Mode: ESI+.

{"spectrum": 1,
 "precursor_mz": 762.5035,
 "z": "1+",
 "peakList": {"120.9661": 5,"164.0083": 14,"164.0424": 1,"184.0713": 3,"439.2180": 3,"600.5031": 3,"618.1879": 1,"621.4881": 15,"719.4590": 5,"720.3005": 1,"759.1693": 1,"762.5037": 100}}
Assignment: The ion is C41H74NNaO8P+. Class: Glycerophospholipids. Observed at 894 s.
Assigned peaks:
- 762.5037 C41H74NNaO8P+ precursor
- 719.4590 C39H69NaO8P+ (loss of C2H5N)
- 621.4881 C37H68NO4P+•
- 164.0083 C2H8NNaO4P+

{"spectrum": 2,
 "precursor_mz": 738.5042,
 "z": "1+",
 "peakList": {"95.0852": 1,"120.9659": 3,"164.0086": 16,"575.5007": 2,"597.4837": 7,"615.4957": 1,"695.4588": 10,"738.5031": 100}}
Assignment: Likely formula C39H74NO8P ([M+Na]+, ion C39H74NNaO8P+). Observed at 905 s.
Assigned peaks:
- 738.5031 C39H74NNaO8P+ precursor
- 695.4588 C37H69NaO8P+ (loss of C2H5N)
- 615.4957 C37H68NaO5+
- 597.4837 C37H66NaO4+
- 164.0086 C2H8NNaO4P+
- 95.0852 C7H11+

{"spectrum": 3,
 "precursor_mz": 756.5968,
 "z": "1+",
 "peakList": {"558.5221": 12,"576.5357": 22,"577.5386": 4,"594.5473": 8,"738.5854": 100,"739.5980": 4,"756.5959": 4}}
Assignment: Likely formula C43H81NO9 ([M+H]+, ion C43H82NO9+). Observed at 906 s.
Assigned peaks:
- 756.5959 C43H82NO9+ precursor
- 738.5854 C43H80NO8+ (loss of H2O)
- 594.5473 C37H72NO4+
- 576.5357 C37H70NO3+
- 558.5221 C37H68NO2+

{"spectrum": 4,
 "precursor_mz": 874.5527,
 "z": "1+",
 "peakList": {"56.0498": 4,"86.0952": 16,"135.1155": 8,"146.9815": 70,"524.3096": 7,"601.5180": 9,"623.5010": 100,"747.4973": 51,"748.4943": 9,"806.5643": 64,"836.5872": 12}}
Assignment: Unassigned. Observed at 916 s.

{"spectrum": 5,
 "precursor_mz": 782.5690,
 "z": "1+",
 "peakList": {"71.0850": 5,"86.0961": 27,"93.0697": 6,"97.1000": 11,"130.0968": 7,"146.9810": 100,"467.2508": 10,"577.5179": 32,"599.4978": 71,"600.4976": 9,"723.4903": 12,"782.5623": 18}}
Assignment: [M+Na]+ of PC 34:1, C42H82NO8P. Observed at 930 s.
Assigned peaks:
- 782.5623 C42H82NNaO8P+ precursor
- 723.4903 C39H73NaO8P+ (loss of C3H9N)
- 600.4976 C36H67NNaO4+
- 599.4978 C37H68NaO4+
- 467.2508 C23H41NaO6P+
- 146.9810 C2H5NaO4P+
- 97.1000 C7H13+
- 93.0697 C7H9+
- 86.0961 C5H12N+
- 71.0850 C5H11+

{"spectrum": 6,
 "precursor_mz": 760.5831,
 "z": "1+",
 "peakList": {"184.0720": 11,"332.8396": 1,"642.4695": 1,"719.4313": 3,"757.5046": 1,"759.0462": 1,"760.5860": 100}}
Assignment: Fragments are those of a phosphatidylcholine. Mass fits PC 34:1, C42H82NO8P, as [M+H]+. Observed at 932 s.
Assigned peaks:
- 760.5860 C42H83NO8P+ precursor
- 184.0720 C5H15NO4P+

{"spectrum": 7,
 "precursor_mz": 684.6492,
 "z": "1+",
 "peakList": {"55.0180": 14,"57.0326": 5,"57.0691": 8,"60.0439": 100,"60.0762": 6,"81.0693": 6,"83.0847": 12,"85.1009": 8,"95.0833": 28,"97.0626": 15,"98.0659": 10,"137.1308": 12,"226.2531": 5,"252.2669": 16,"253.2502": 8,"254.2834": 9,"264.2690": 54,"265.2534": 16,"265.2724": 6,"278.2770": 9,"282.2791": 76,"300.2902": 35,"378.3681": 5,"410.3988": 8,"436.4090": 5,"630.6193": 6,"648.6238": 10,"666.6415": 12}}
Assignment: The ion is C42H86NO5+. Class: Sphingolipids. Observed at 982 s.
Assigned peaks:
- 666.6415 C42H84NO4+ (loss of H2O)
- 648.6238 C42H82NO3+ (loss of 2 H2O)
- 630.6193 C42H80NO2+ (loss of 3 H2O)
- 410.3988 C26H52NO2+
- 300.2902 C18H38NO2+
- 282.2791 C18H36NO+
- 265.2534 C18H33O+
- 264.2690 C18H34N+
- 254.2834 C17H36N+
- 252.2669 C17H34N+
- 226.2531 C15H32N+
- 85.1009 C6H13+
- 83.0847 C6H11+
- 81.0693 C6H9+
- 60.0439 C2H6NO+
- 57.0691 C4H9+
- 57.0326 C3H5O+
- 55.0180 C3H3O+

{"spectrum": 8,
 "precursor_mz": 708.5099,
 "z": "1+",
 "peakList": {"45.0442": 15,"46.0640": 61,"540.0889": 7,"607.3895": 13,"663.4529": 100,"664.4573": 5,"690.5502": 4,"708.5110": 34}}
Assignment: Unknown. Observed at 1001 s.

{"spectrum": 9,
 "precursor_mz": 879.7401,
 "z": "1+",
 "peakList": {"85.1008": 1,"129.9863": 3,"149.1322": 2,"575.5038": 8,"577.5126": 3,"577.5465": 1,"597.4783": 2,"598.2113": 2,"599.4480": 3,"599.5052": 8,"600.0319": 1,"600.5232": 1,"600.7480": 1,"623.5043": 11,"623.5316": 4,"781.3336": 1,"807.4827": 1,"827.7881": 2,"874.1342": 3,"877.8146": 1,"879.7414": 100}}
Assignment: Tentative composition C57H99O6+. Observed at 1085 s.
Assigned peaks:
- 879.7414 C57H99O6+ precursor
- 623.5043 C41H67O4+
- 599.5052 C39H67O4+
- 575.5038 C37H67O4+
- 149.1322 C11H17+
- 85.1008 C6H13+

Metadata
Organism: Aspergillus section Flavi
Instrument: Agilent Quadrupole Time-of-Flight LC/MS
This injection: time: 7 days; medium: Czapek yeast agar (CYA); material: agar culture plugs; extract: isopropanol:ethyl acetate (1:3) with 1% formic acid
Data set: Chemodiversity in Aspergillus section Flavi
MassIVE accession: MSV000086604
